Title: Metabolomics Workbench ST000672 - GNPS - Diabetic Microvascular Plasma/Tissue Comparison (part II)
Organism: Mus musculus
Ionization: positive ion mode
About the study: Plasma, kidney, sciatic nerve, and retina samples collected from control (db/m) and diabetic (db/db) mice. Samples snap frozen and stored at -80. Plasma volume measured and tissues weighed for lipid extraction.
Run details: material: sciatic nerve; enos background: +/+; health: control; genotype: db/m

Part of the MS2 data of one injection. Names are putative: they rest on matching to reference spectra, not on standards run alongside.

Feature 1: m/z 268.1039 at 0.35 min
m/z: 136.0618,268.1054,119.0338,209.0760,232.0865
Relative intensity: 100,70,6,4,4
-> Ion formula C10H14N5O4+; adduct and structure open.
Peaks:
  268.1054 C10H14N5O4+ (precursor)
  136.0618 C5H6N5+
  119.0338 C4H7O4+

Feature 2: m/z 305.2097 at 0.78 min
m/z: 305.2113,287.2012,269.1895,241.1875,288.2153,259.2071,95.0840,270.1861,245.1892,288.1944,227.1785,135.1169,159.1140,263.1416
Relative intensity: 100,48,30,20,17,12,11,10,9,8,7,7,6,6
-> Ion formula C19H29O3+; adduct and structure open.
Peaks:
  305.2113 C19H29O3+ (precursor)
  287.2012 C19H27O2+
  269.1895 C19H25O+
  259.2071 C18H27O+
  245.1892 C17H25O+
  135.1169 C10H15+

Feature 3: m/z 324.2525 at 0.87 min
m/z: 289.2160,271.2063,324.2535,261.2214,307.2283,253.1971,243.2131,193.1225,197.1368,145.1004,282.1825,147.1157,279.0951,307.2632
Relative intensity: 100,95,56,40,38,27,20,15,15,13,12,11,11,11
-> C19H34NO3+; most likely C19H30O3 as [M+NH4]+. No structure assigned.
Peaks:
  324.2535 C19H34NO3+ (precursor)
  307.2283 C19H31O3+
  289.2160 C19H29O2+
  271.2063 C19H27O+
  261.2214 C18H29O+
  253.1971 C19H25+
  193.1225 C12H17O2+
Chance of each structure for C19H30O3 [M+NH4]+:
  17% Oxandrolone, CC12COC(=O)CC1CCC1C2CCC2(C)C1CCC2(C)O
  8% 16-alpha-hydroxyandrosterone, CC12CCC3C(CCC4CC(O)CCC43C)C1CC(O)C2=O
  75% something else

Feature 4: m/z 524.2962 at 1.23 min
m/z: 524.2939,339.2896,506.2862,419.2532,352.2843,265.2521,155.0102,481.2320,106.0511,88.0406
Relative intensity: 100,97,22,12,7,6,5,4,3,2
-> Level 3: C24H46NO9P | [M+H]+ | LPS 18:1 or isomer. The chain is known only by its carbons and double bonds.
Peaks:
  524.2939 C24H47NO9P+ (precursor)
  506.2862 C24H45NO8P+
  352.2843 C21H38NO3+
  339.2896 C21H39O3+
  265.2521 C18H33O+
  155.0102 C3H8O5P+
  106.0511 C3H8NO3+

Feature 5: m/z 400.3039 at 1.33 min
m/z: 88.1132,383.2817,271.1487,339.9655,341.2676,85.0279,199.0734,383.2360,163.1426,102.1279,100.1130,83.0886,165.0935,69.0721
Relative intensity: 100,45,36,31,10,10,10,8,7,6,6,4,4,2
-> Ion formula C22H42NO5+; adduct and structure open.
Peaks:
  383.2817 C22H39O5+
  341.2676 C20H37O4+
  85.0279 C4H5O2+

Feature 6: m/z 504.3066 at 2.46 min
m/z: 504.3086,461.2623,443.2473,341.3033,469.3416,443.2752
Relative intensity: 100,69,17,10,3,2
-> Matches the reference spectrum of LPE 18:0: C23H48NO7P, ion [M+Na]+.
Peaks:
  504.3086 C23H48NNaO7P+ (precursor)
  461.2623 C21H43NaO7P+

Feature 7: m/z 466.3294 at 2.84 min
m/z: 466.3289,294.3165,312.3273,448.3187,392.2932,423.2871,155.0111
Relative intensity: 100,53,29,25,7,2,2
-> Ion formula C23H49NO6P+; adduct and structure open. Likely class: Glycerophospholipids.
Peaks:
  466.3289 C23H49NO6P+ (precursor)
  448.3187 C23H47NO5P+
  423.2871 C21H44O6P+
  392.2932 C20H43NO4P+
  312.3273 C20H42NO+
  294.3165 C20H40N+

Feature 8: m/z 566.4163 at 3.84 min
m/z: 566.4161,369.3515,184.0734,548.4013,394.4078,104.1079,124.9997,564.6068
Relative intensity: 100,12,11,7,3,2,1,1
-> [M+H]+ of LPC 21:0, C29H60NO7P (rule-based lipid annotation).
Peaks:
  566.4161 C29H61NO7P+ (precursor)
  369.3515 C27H45+
  184.0734 C5H15NO4P+
  124.9997 C2H6O4P+
  104.1079 C5H14NO+

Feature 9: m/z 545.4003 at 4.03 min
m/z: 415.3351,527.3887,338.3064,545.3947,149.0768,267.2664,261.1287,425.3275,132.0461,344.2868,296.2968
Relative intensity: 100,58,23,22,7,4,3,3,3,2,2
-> C29H57N2O5S+; most likely C29H56N2O5S as [M+H]+. No structure assigned.
Peaks:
  545.3947 C29H57N2O5S+ (precursor)
  527.3887 C29H55N2O4S+
  338.3064 C21H40NO2+
Chance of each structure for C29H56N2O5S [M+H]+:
  17% CCCCCCCCCCCCCCCCCC(=O)SCCNC(=O)CCNC(=O)C(O)C(C)(C)CO (in silico)
  83% something else

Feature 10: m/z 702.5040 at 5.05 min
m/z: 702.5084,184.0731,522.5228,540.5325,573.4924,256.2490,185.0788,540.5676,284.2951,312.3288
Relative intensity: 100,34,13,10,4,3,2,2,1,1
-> Level 3: PC 30:2 | C38H72NO8P | [M+H]+.
Peaks:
  702.5084 C38H73NO8P+ (precursor)
  573.4924 C37H65O4+
  522.5228 C34H68NO2+
  284.2951 C18H38NO+
  184.0731 C5H15NO4P+

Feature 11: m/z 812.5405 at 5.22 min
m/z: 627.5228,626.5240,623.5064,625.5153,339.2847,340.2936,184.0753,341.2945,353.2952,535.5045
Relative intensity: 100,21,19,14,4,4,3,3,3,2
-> Ion formula C44H79NO10P+; adduct and structure open. Likely class: Glycerophospholipids.
Peaks:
  627.5228 C37H71O7+
  623.5064 C41H67O4+

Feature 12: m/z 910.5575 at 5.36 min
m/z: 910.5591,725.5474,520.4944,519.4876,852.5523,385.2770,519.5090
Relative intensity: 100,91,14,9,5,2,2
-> Lipid: PS 46:11 (C52H80NO10P, [M+H]+). Sum composition; the individual chains are not resolved.
Peaks:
  910.5591 C52H81NO10P+ (precursor)
  852.5523 C50H79NO8P+

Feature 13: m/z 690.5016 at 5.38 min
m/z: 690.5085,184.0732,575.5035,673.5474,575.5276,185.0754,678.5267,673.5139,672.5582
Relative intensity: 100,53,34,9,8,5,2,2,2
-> PC 29:1, C37H72NO8P, [M+H]+; phosphatidylcholine by its class-specific fragments. Only the total of carbons and double bonds is known.
Peaks:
  690.5085 C37H73NO8P+ (precursor)
  184.0732 C5H15NO4P+

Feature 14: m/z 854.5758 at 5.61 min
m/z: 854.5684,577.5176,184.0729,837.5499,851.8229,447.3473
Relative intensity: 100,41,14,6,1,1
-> The ion is best explained as C43H85NO13P+.
Peaks:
  854.5684 C43H85NO13P+ (precursor)
  837.5499 C43H82O13P+
  577.5176 C37H69O4+
  184.0729 C5H15NO4P+

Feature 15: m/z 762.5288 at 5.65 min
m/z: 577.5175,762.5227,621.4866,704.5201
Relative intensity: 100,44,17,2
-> Ion formula C40H77NO10P+; adduct and structure open.
Peaks:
  762.5227 C40H77NO10P+ (precursor)
  621.4866 C34H70O7P+
  577.5175 C37H69O4+

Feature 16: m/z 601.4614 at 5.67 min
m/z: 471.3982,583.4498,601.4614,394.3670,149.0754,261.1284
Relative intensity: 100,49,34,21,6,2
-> C33H65N2O5S+; most likely C33H64N2O5S as [M+H]+. No structure assigned. Likely class: Fatty Acyls.
Peaks:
  601.4614 C33H65N2O5S+ (precursor)
  583.4498 C33H63N2O4S+
  394.3670 C25H48NO2+
  149.0754 C5H13N2OS+
Chance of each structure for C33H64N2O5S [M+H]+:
  19% CCCCCCCCCCCCCCCCCCCCCC(=O)SCCNC(=O)CCNC(=O)C(O)C(C)(C)CO (in silico)
  81% something else

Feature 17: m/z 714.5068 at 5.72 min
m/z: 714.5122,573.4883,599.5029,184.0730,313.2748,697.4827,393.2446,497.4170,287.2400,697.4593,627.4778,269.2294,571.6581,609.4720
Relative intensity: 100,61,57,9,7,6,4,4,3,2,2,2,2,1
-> Ion formula C39H73NO8P+; adduct and structure open.
Peaks:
  714.5122 C39H73NO8P+ (precursor)
  697.4827 C39H70O8P+
  573.4883 C37H65O4+
  313.2748 C19H37O3+
  184.0730 C5H15NO4P+

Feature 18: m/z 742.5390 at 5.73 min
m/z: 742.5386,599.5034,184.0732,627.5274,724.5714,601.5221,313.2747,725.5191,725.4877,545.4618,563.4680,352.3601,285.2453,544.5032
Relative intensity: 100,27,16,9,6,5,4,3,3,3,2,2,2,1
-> The ion is best explained as C41H77NO8P+.
Peaks:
  742.5386 C41H77NO8P+ (precursor)
  627.5274 C40H69NO4+•
  601.5221 C39H69O4+
  599.5034 C39H67O4+
  563.4680 C35H63O5+
  545.4618 C38H59NO+•
  352.3601 C23H46NO+
  313.2747 C19H37O3+
  184.0732 C5H15NO4P+

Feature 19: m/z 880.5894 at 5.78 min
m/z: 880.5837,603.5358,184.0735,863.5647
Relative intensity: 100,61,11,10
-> phosphatidylinositol; PI 36:2; C45H83O13P; [M+NH4]+.
Peaks:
  880.5837 C45H87NO13P+ (precursor)
  863.5647 C45H84O13P+
  603.5358 C39H71O4+

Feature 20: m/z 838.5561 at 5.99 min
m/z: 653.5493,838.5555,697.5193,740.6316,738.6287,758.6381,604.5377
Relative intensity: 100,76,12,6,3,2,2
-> PS 40:5, C46H80NO10P, [M+H]+; phosphatidylserine by its class-specific fragments.
Peaks:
  838.5555 C46H81NO10P+ (precursor)
  697.5193 C40H74O7P+

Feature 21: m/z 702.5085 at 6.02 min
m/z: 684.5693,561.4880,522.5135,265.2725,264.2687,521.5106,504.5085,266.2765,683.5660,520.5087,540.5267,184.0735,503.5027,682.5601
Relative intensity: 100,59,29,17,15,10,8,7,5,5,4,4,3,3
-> phosphatidylethanolamine; PE 33:2; C38H72NO8P; [M+H]+.
Peaks:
  561.4880 C36H65O4+
  520.5087 C34H66NO2+
  264.2687 C18H34N+

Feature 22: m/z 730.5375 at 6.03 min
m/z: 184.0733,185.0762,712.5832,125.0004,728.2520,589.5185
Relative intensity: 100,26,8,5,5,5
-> Level 3: PC 32:2 | C40H76NO8P | [M+H]+.
Peaks:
  589.5185 C38H69O4+
  184.0733 C5H15NO4P+
  125.0004 C2H6O4P+

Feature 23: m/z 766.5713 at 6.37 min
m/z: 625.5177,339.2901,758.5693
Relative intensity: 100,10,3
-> Ion formula C44H81NO7P+; adduct and structure open. Likely class: Glycerophospholipids.
Peaks:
  339.2901 C21H39O3+

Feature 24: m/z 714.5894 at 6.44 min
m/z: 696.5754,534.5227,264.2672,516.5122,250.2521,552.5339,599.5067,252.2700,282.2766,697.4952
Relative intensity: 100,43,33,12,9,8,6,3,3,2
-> Level 3: HexCer 18:1;O2/17:0 | C41H79NO8 | [M+H]+.
Peaks:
  696.5754 C41H78NO7+
  599.5067 C39H67O4+
  552.5339 C35H70NO3+
  534.5227 C35H68NO2+
  516.5122 C35H66NO+
  250.2521 C17H32N+

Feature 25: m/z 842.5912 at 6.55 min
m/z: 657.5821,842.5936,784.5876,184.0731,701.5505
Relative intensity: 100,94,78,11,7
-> phosphatidylserine; PS 40:3; C46H84NO10P; [M+H]+.
Peaks:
  842.5936 C46H85NO10P+ (precursor)
  784.5876 C44H83NO8P+
  701.5505 C40H78O7P+
  657.5821 C43H77O4+

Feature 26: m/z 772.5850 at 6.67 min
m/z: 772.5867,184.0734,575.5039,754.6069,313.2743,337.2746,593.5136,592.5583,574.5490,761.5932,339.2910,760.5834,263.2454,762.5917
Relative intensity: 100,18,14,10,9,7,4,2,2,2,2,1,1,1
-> Precursor ion composition C43H83NO8P+; no structure assigned.
Peaks:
  772.5867 C43H83NO8P+ (precursor)
  593.5136 C37H69O5+
  575.5039 C37H67O4+
  339.2910 C21H39O3+
  337.2746 C21H37O3+
  313.2743 C19H37O3+
  184.0734 C5H15NO4P+

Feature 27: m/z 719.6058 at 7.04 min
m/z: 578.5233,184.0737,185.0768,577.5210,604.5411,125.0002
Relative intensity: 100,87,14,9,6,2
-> SM 35:0;O2, C40H83N2O6P, [M+H]+; sphingomyelin by its class-specific fragments.
Peaks:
  184.0737 C5H15NO4P+

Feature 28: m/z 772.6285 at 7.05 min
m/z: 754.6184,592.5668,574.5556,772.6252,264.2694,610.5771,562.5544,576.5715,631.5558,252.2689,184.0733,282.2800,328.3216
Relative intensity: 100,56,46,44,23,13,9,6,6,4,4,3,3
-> Lipid HexCer 38:1;O3 (C44H85NO9, [M+H]+); chains and positions are not fixed.
Peaks:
  772.6252 C44H86NO9+ (precursor)
  754.6184 C44H84NO8+
  631.5558 C37H75O7+
  610.5771 C38H76NO4+
  592.5668 C38H74NO3+
  576.5715 C38H74NO2+
  574.5556 C38H72NO2+
  562.5544 C37H72NO2+
  264.2694 C18H34N+
  252.2689 C17H34N+

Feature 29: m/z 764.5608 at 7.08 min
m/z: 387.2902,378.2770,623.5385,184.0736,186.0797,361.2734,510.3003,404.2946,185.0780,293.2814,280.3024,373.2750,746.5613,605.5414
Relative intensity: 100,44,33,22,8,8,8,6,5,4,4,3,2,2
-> Ion formula C44H79NO7P+; adduct and structure open.
Peaks:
  510.3003 C27H45NO6P+
  387.2902 C25H39O3+
  378.2770 C19H41NO4P+
  361.2734 C23H37O3+
  184.0736 C5H15NO4P+

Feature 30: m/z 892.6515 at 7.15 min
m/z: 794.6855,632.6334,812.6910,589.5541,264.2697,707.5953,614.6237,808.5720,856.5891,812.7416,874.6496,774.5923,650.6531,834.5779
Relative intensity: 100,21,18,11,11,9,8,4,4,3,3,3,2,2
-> C48H94NO11S+; most likely C48H93NO11S as [M+H]+. No structure assigned. Likely class: Sphingolipids.
Peaks:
  794.6855 C48H92NO7+
  707.5953 C47H79O4+
  632.6334 C42H82NO2+
  614.6237 C42H80NO+
  589.5541 C39H73O3+
  264.2697 C18H34N+

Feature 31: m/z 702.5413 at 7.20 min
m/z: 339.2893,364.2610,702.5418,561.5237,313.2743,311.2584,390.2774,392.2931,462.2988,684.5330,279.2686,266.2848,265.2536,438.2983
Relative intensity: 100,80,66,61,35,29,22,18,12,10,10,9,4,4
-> Ion formula C39H77NO7P+; adduct and structure open.
Peaks:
  702.5418 C39H77NO7P+ (precursor)
  684.5330 C39H75NO6P+
  561.5237 C37H69O3+
  462.2988 C23H45NO6P+
  392.2931 C20H43NO4P+
  390.2774 C20H41NO4P+
  364.2610 C18H39NO4P+
  339.2893 C21H39O3+
  313.2743 C19H37O3+
  311.2584 C19H35O3+
  279.2686 C19H35O+
  266.2848 C18H36N+
  265.2536 C18H33O+

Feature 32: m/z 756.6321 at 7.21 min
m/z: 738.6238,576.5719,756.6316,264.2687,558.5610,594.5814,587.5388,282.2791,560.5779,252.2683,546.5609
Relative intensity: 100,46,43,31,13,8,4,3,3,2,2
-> Level 3: HexCer 18:1;O2/20:0 | C44H85NO8 | [M+H]+.
Peaks:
  756.6316 C44H86NO8+ (precursor)
  738.6238 C44H84NO7+
  594.5814 C38H76NO3+
  576.5719 C38H74NO2+
  558.5610 C38H72NO+
  264.2687 C18H34N+

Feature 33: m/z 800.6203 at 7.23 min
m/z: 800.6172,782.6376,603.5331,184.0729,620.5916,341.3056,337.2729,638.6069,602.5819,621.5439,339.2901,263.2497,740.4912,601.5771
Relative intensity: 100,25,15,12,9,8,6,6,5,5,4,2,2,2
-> Formula only (level 4): ion C45H86NO10+; adduct uncertain.
Peaks:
  800.6172 C45H86NO10+ (precursor)
  638.6069 C40H80NO4+
  621.5439 C39H73O5+
  620.5916 C44H76O+•
  603.5331 C39H71O4+
  602.5819 C44H74+•
  601.5771 C37H77O5+
  341.3056 C21H41O3+
  339.2901 C21H39O3+
  337.2729 C21H37O3+
  184.0729 C9H12O4+•
